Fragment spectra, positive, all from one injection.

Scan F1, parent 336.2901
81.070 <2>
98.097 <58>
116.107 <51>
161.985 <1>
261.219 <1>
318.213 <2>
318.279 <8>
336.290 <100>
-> C21H38NO2+; most likely C21H37NO2 as [M+H]+. No structure assigned. RT 9.7 min.
Assigned peaks: m/z 98.097 C6H12N+; m/z 116.107 C6H14NO+; m/z 318.279 C21H36NO+ (H2O lost); m/z 336.290 C21H38NO2+ (precursor)

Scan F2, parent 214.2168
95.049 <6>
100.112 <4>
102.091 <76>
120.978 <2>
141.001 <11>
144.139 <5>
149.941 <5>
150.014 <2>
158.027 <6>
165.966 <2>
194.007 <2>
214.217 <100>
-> C13H28NO+; most likely C13H27NO as [M+H]+. No structure assigned. RT 10.0 min.
Candidates for C13H27NO [M+H]+, with the chance of each: N-octylpentanamide, CCCCCCCCNC(=O)CCCC, p=0.06; 3-methyl-N-octylbutanamide, CCCCCCCCNC(=O)CC(C)C, p=0.05; other, p=0.89
Assigned peaks: m/z 100.112 C6H14N+ (C7H14O lost); m/z 102.091 C5H12NO+ (C8H16 lost); m/z 144.139 C8H18NO+ (C5H10 lost); m/z 214.217 C13H28NO+ (precursor)

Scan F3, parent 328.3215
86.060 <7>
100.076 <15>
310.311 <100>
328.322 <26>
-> C20H42NO2+; most likely C20H41NO2 as [M+H]+. No structure assigned. RT 10.4 min.
Assigned peaks: m/z 86.060 C4H8NO+; m/z 100.076 C5H10NO+; m/z 310.311 C20H40NO+ (H2O lost); m/z 328.322 C20H42NO2+ (precursor)

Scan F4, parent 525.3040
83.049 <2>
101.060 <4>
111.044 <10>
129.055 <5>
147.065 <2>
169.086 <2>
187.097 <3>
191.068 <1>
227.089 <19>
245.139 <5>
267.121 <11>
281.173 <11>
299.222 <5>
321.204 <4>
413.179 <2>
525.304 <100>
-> C26H46NaO9+; most likely C26H46O9 as [M+Na]+. No structure assigned. RT 10.7 min.
Assigned peaks: m/z 83.049 C5H7O+; m/z 101.060 C5H9O2+; m/z 111.044 C6H7O2+; m/z 129.055 C6H9O3+; m/z 147.065 C6H11O4+; m/z 169.086 C9H13O3+; m/z 187.097 C9H15O4+; m/z 191.068 C9H12NaO3+; m/z 227.089 C9H16NaO5+; m/z 245.139 C12H21O5+; m/z 267.121 C12H20NaO5+; m/z 281.173 C14H26NaO4+; m/z 299.222 C17H31O4+; m/z 321.204 C17H30NaO4+; m/z 413.179 C18H30NaO9+ (C8H16 lost); m/z 525.304 C26H46NaO9+ (precursor)

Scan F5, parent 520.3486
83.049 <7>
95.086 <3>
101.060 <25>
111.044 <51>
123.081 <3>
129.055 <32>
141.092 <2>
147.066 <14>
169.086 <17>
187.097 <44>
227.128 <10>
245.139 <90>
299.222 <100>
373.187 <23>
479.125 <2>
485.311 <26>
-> C26H50NO9+; most likely C26H46O9 as [M+NH4]+. No structure assigned. RT 10.7 min.
Assigned peaks: m/z 83.049 C5H7O+; m/z 101.060 C5H9O2+; m/z 111.044 C6H7O2+; m/z 129.055 C6H9O3+; m/z 147.066 C6H11O4+; m/z 169.086 C9H13O3+; m/z 187.097 C9H15O4+; m/z 227.128 C12H19O4+; m/z 245.139 C12H21O5+; m/z 299.222 C17H31O4+; m/z 485.311 C26H45O8+ (H2O + NH3 lost)

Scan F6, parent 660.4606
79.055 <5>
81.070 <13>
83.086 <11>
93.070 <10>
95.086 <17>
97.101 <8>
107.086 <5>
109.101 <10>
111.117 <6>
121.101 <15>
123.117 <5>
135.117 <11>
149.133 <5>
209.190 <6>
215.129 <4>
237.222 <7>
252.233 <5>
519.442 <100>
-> phosphatidylethanolamine; PE 30:2; C35H66NO8P; [M+H]+. RT 10.8 min.
Assigned peaks: m/z 79.055 C6H7+; m/z 81.070 C6H9+; m/z 83.086 C6H11+; m/z 93.070 C7H9+; m/z 95.086 C7H11+; m/z 97.101 C7H13+; m/z 107.086 C8H11+; m/z 109.101 C8H13+; m/z 111.117 C8H15+; m/z 121.101 C9H13+; m/z 123.117 C9H15+; m/z 135.117 C10H15+; m/z 149.133 C11H17+; m/z 209.190 C14H25O+; m/z 237.222 C16H29O+; m/z 252.233 C16H30NO+; m/z 519.442 C33H59O4+ (C2H8NO4P lost)

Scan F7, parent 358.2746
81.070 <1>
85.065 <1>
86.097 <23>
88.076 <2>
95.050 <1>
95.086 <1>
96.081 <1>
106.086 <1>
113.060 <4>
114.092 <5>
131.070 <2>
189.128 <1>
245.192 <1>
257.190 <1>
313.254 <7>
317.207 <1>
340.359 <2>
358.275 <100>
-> Tentative composition C23H36NO2+. RT 10.8 min.
Assigned peaks: m/z 85.065 C5H9O+; m/z 86.097 C5H12N+; m/z 88.076 C4H10NO+; m/z 95.086 C7H11+; m/z 96.081 C6H10N+; m/z 106.086 C4H12NO2+; m/z 113.060 C6H9O2+; m/z 114.092 C6H12NO+; m/z 189.128 C13H17O+ (C10H19NO lost); m/z 257.190 C18H25O+ (C5H11NO lost); m/z 313.254 C22H33O+ (CH3NO lost); m/z 358.275 C23H36NO2+ (precursor)

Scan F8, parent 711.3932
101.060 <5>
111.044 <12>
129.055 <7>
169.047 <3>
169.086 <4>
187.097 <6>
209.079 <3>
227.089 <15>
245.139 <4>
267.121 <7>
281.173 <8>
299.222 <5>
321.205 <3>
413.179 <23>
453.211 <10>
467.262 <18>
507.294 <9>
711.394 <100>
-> C35H60NaO13+; most likely C35H60O13 as [M+Na]+. No structure assigned. RT 10.8 min.
Assigned peaks: m/z 101.060 C5H9O2+; m/z 111.044 C6H7O2+; m/z 129.055 C6H9O3+; m/z 169.047 C6H10NaO4+; m/z 169.086 C9H13O3+; m/z 187.097 C9H15O4+; m/z 209.079 C9H14NaO4+; m/z 227.089 C9H16NaO5+; m/z 245.139 C12H21O5+; m/z 267.121 C12H20NaO5+; m/z 281.173 C14H26NaO4+; m/z 299.222 C17H31O4+; m/z 321.205 C17H30NaO4+; m/z 413.179 C18H30NaO9+; m/z 453.211 C21H34NaO9+; m/z 467.262 C23H40NaO8+; m/z 507.294 C26H44NaO8+; m/z 711.394 C35H60NaO13+ (precursor)

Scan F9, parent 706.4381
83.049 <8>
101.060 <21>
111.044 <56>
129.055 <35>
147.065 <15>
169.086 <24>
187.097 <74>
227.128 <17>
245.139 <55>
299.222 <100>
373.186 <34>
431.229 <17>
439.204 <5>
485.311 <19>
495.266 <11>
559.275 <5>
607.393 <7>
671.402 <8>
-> C35H64NO13+; most likely C35H60O13 as [M+NH4]+. No structure assigned. RT 10.8 min.
Assigned peaks: m/z 83.049 C5H7O+; m/z 101.060 C5H9O2+; m/z 111.044 C6H7O2+; m/z 129.055 C6H9O3+; m/z 147.065 C6H11O4+; m/z 169.086 C9H13O3+; m/z 187.097 C9H15O4+; m/z 227.128 C12H19O4+; m/z 245.139 C12H21O5+; m/z 299.222 C17H31O4+; m/z 373.186 C18H29O8+; m/z 431.229 C21H35O9+; m/z 485.311 C26H45O8+; m/z 671.402 C35H59O12+ (H2O + NH3 lost)

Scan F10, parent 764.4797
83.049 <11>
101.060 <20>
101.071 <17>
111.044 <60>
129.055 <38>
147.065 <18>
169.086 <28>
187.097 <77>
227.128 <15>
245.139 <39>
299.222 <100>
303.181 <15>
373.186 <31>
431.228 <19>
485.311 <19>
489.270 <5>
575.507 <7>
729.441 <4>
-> C38H70NO14+; most likely C38H66O14 as [M+NH4]+. No structure assigned. RT 11.0 min.
Assigned peaks: m/z 83.049 C5H7O+; m/z 101.060 C5H9O2+; m/z 111.044 C6H7O2+; m/z 129.055 C6H9O3+; m/z 147.065 C6H11O4+; m/z 169.086 C9H13O3+; m/z 187.097 C9H15O4+; m/z 227.128 C12H19O4+; m/z 245.139 C12H21O5+; m/z 299.222 C17H31O4+; m/z 303.181 C15H27O6+; m/z 373.186 C18H29O8+; m/z 431.228 C21H35O9+; m/z 485.311 C26H45O8+; m/z 489.270 C24H41O10+; m/z 729.441 C38H65O13+ (H2O + NH3 lost)

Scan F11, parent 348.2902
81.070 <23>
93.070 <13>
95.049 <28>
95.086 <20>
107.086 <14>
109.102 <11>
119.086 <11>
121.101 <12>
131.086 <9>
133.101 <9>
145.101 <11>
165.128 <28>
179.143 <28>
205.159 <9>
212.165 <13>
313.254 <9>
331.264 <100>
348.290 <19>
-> Ion formula C22H38NO2+; adduct and structure open. RT 11.1 min.
Assigned peaks: m/z 81.070 C6H9+; m/z 93.070 C7H9+; m/z 95.049 C6H7O+; m/z 95.086 C7H11+; m/z 107.086 C8H11+; m/z 109.102 C8H13+; m/z 119.086 C9H11+; m/z 121.101 C9H13+; m/z 131.086 C10H11+; m/z 133.101 C10H13+; m/z 145.101 C11H13+; m/z 165.128 C11H17O+ (C11H21NO lost); m/z 179.143 C12H19O+ (C10H19NO lost); m/z 205.159 C14H21O+ (C8H17NO lost); m/z 212.165 C12H22NO2+ (C10H16 lost); m/z 313.254 C22H33O+ (H2O + NH3 lost); m/z 331.264 C22H35O2+ (NH3 lost); m/z 348.290 C22H38NO2+ (precursor)

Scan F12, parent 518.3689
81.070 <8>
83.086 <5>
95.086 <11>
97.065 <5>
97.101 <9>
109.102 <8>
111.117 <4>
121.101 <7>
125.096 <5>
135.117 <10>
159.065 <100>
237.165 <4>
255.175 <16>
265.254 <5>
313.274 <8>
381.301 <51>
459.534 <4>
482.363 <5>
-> C27H52NO8+; most likely C27H48O8 as [M+NH4]+. No structure assigned. RT 11.4 min.
Candidates for C27H48O8 [M+NH4]+, with the chance of each: 2,3-diacetyloxypropyl 12-acetyloxyoctadecanoate, CCCCCCC(CCCCCCCCCCC(=O)OCC(COC(C)=O)OC(C)=O)OC(C)=O, p=0.45; 1,3-diacetyloxypropan-2-yl 12-acetyloxyoctadecanoate, CCCCCCC(CCCCCCCCCCC(=O)OC(COC(C)=O)COC(C)=O)OC(C)=O, p=0.07; CCCCCCCC(CCCCCCCCCC(=O)OCC(COC(C)=O)OC(C)=O)OC(C)=O, p=0.06; 2,3-diacetyloxypropyl 9-acetyloxyoctadecanoate, CCCCCCCCCC(CCCCCCCC(=O)OCC(COC(C)=O)OC(C)=O)OC(C)=O, p=0.04; 1,3-diacetyloxypropan-2-yl 10-acetyloxyoctadecanoate, CCCCCCCCC(CCCCCCCCC(=O)OC(COC(C)=O)COC(C)=O)OC(C)=O, p=0.03; other, p=0.35
Assigned peaks: m/z 81.070 C6H9+; m/z 83.086 C6H11+; m/z 95.086 C7H11+; m/z 97.065 C6H9O+; m/z 97.101 C7H13+; m/z 109.102 C8H13+; m/z 111.117 C8H15+; m/z 121.101 C9H13+; m/z 125.096 C8H13O+; m/z 135.117 C10H15+; m/z 159.065 C7H11O4+; m/z 237.165 C18H21+; m/z 255.175 C18H23O+; m/z 313.274 C19H37O3+; m/z 381.301 C23H41O4+ (C4H11NO4 lost)

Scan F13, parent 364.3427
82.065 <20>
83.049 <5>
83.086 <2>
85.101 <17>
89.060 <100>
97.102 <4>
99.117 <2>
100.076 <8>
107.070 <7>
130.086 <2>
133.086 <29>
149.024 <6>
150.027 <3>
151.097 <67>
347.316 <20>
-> Ion formula C20H46NO4+; adduct and structure open. RT 11.4 min.
Assigned peaks: m/z 83.049 C5H7O+; m/z 85.101 C6H13+; m/z 107.070 C4H11O3+; m/z 151.097 C6H15O4+; m/z 347.316 C20H43O4+ (NH3 lost)

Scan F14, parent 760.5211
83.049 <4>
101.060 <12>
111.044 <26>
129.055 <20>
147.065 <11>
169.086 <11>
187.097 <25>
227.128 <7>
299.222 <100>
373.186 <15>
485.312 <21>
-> C40H74NO12+; most likely C40H70O12 as [M+NH4]+. No structure assigned. RT 11.9 min.
Assigned peaks: m/z 101.060 C5H9O2+; m/z 111.044 C6H7O2+; m/z 129.055 C6H9O3+; m/z 147.065 C6H11O4+; m/z 169.086 C9H13O3+; m/z 187.097 C9H15O4+; m/z 227.128 C12H19O4+; m/z 299.222 C17H31O4+; m/z 373.186 C18H29O8+; m/z 485.312 C26H45O8+

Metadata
Source given for the study: environmental samples
Mass spectrometer: Q Exactive
Study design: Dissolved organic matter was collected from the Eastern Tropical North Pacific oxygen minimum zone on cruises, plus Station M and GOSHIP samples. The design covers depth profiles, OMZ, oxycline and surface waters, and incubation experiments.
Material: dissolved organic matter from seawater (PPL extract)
Extract: solid phase extraction (PPL), methanol
Method: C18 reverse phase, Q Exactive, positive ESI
Dataset: Lab ETNP 2017 and 2018
Accession: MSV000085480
